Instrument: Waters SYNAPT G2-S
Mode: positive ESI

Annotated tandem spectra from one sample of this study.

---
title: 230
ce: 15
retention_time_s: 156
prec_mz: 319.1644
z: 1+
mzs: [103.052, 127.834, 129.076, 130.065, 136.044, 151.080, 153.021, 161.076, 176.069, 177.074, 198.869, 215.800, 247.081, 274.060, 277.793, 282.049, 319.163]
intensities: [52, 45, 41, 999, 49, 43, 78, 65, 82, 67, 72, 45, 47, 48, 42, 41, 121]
annotation: [null, null, null, "C9H8N+ (loss of C8H15NO4)", null, null, null, null, null, null, null, null, null, null, null, null, "precursor"]
Result: The ion is C17H23N2O4+. Class: Indoles and derivatives.

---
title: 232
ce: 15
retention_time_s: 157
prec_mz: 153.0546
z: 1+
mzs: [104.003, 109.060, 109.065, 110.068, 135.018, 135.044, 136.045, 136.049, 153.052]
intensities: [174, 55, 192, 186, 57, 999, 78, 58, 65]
annotation: [null, null, "C7H9O+ (loss of CO2)", null, null, "C8H7O2+ (loss of H2O)", null, null, null]
Result: Likely formula C8H8O3 ([M+H]+, ion C8H9O3+).

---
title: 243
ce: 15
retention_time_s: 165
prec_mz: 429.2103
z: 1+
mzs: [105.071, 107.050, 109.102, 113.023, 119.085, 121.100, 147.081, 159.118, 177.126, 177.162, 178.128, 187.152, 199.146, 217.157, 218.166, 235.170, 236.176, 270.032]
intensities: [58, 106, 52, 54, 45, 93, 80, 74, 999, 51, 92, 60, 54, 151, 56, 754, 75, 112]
annotation: ["C8H9+", "C7H7O+", "C8H13+", "C5H5O3+", "C9H11+", "C9H13+", "C10H11O+", "C12H15+", "C12H17O+", null, null, null, null, "C15H21O+", null, "C15H23O2+ (loss of C6H10O7)", null, null]
Result: Likely formula C21H32O9 ([M+H]+, ion C21H33O9+).

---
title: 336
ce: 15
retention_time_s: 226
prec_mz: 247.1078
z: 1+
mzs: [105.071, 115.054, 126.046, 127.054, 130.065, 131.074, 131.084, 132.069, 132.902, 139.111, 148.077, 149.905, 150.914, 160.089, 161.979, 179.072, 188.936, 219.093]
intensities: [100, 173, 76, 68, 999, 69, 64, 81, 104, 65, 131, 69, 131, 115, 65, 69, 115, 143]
annotation: ["C8H9+ (loss of C5H6N2O3)", "C9H7+ (loss of C4H8N2O3)", null, "C10H7+ (loss of C3H8N2O3)", "C9H8N+ (loss of C4H7NO3)", null, null, null, null, null, "C9H10NO+ (loss of C4H5NO2)", null, null, null, null, null, null, null]
Result: Best ion formula, uncertain: C13H15N2O3+.
Possible structures for C13H14N2O3 [M+H]+ (probability): Indole-3-acetyl-L-alanine, CC(NC(=O)Cc1c[nH]c2ccccc12)C(=O)O 0.33; something else 0.67

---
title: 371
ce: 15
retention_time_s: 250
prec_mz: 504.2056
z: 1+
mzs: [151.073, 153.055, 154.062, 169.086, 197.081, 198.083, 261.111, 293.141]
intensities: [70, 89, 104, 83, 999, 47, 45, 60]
annotation: [null, "C8H9O3+", null, "C9H13O3+", "C10H13O4+", null, "C15H17O4+", null]
Result: Likely formula C22H30O12 ([M+NH4]+, ion C22H34NO12+).

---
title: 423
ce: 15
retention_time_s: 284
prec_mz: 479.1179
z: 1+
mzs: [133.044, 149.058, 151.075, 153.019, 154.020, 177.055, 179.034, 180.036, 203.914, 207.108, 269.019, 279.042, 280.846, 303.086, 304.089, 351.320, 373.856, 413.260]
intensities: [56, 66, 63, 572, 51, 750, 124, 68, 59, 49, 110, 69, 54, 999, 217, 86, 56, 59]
annotation: [null, "C9H9O2+", "C9H11O2+", "C7H5O4+", null, "C10H9O3+", "C9H7O4+", null, null, null, null, null, null, "C16H15O6+ (loss of C6H8O6)", null, null, null, null]
Result: The ion is C22H23O12+. Class: Flavonoids.

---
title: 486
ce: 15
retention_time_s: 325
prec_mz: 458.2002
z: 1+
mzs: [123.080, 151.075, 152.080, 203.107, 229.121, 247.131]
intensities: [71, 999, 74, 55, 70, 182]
annotation: ["C8H11O+", "C9H11O2+", null, "C13H15O2+", "C15H17O2+", "C15H19O3+"]
Result: Likely formula C21H28O10 ([M+NH4]+, ion C21H32NO10+). Class: Organooxygen compounds.
Possible structures for C21H28O10 [M+NH4]+ (probability): gamma-CEHC glucuronide, Cc1c(OC2OC(C(=O)O)C(O)C(O)C2O)cc2c(c1C)OC(C)(CCC(=O)O)CC2 0.45; something else 0.55

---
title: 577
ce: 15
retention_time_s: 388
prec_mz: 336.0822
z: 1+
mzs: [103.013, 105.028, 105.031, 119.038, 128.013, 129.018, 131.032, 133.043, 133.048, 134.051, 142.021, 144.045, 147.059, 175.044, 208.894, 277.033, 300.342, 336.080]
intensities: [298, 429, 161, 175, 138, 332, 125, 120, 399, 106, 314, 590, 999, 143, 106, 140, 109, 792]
annotation: ["C2H3N2O3+", "C2H5N2O3+", null, null, null, "C6H6FS+", "C6H8FS+", "C4H9N2OS+", "C6H10FS+", null, null, null, "C5H11N2OS+ (loss of C10H4FNO2)", null, null, "C14H10FO3S+ (loss of CH5N3)", null, "precursor"]
Result: Ion C15H15FN3O3S+; neutral C15H14FN3O3S, RDBE 10; structure open.
